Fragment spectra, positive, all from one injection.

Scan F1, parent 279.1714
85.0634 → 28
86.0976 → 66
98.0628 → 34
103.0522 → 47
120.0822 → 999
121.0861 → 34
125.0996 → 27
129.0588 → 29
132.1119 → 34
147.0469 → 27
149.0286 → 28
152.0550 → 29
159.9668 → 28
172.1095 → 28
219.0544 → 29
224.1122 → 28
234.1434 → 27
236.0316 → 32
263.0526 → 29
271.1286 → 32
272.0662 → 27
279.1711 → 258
Ion C15H23N2O3+, likely [M+H]+ of C15H22N2O3; structure open. Likely class: Carboxylic acids and derivatives. (p = 0.97). RT = 2.5 min.
Candidates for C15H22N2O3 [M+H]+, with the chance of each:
H-Phe-Leu-OH, CC(C)CC(NC(=O)C(N)Cc1ccccc1)C(=O)O (0.14)
Phenylalanylisoleucine, CCC(C)C(NC(=O)C(N)Cc1ccccc1)C(=O)O (0.03)
other (0.83)
Annotated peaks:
86.0976 C5H12N+
103.0522 C3H7N2O2+
120.0822 C8H10N+
279.1711 C15H23N2O3+ (precursor)

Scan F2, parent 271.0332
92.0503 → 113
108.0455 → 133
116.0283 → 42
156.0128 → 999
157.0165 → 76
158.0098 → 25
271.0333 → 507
[M+H]+, C9H10N4O2S2, Cc1nnc(NS(=O)(=O)c2ccc(N)cc2)s1, sulfamethizole [level 2]. Class: Benzenoids / Benzene and substituted derivatives. RT = 2.2 min.
Annotated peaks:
92.0503 C6H6N+ from *c1ccc(N)cc1
108.0455 C6H6NO+
116.0283 C3H6N3S+
156.0128 C6H6NO2S+ from *S(=O)(=O)c1ccc(N)cc1
158.0098 C6H8NS2+
271.0333 C9H11N4O2S2+ (precursor)

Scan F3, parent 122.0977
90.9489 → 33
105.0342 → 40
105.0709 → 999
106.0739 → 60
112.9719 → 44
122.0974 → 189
Ion formula C8H12N+; adduct and structure open. Likely class: Benzene and substituted derivatives. (p = 1.00). RT = 0.7 min.
Annotated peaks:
105.0709 C8H9+ (NH3 lost)
122.0974 C8H12N+ (precursor)

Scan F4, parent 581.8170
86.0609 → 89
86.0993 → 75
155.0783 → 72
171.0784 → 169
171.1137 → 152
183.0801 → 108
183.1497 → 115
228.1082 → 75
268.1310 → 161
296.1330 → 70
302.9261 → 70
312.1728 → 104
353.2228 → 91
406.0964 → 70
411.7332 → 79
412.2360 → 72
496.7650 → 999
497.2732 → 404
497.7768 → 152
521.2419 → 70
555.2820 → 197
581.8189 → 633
No annotation. RT = 2.3 min

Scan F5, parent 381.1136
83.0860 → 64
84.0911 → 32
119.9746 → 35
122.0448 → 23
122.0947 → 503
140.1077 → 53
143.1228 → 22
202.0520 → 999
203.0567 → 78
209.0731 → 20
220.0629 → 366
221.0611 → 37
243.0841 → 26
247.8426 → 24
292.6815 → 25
Ion formula C12H26N2NaO6S2+; adduct and structure open. Likely class: Organic sulfuric acids and derivatives. (p = 0.96). RT = 0.8 min.
Annotated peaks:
83.0860 C6H11+
122.0947 C6H13NNa+
140.1077 C8H14NO+

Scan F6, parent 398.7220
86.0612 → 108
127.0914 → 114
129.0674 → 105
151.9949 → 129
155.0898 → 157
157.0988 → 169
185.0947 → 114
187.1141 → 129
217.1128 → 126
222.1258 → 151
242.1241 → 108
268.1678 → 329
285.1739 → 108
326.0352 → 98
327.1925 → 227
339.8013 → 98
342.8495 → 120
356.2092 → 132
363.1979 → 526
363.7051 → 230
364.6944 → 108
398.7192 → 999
Not annotated. RT = 1.7 min

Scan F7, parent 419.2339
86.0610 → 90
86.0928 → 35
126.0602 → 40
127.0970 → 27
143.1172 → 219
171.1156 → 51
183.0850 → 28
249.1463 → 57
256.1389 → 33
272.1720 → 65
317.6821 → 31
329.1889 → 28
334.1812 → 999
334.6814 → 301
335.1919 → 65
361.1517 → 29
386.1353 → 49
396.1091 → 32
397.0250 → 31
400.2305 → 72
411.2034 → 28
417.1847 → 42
Unassigned. RT = 2.0 min

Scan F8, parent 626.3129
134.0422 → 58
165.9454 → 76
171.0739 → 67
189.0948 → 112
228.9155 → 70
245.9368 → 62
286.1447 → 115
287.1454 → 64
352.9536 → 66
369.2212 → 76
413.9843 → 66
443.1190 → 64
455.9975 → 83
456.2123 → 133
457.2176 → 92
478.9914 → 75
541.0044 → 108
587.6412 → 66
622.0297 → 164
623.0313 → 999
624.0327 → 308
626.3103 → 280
Unassigned. RT = 1.9 min

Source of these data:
Organism or sample type: Homo sapiens
Acquired on: impact
Preparation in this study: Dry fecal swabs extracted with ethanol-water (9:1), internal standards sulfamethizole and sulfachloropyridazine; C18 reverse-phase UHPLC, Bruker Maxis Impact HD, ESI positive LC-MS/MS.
Sample metadata: extract: ethanol-water (9:1); clinical group: healthy; time: day 2; material: feces; method: C18 reverse phase, ESI positive, Maxis Impact HD
Study: Malawi Legume Study
Keywords: Stool, metabolomics
Repository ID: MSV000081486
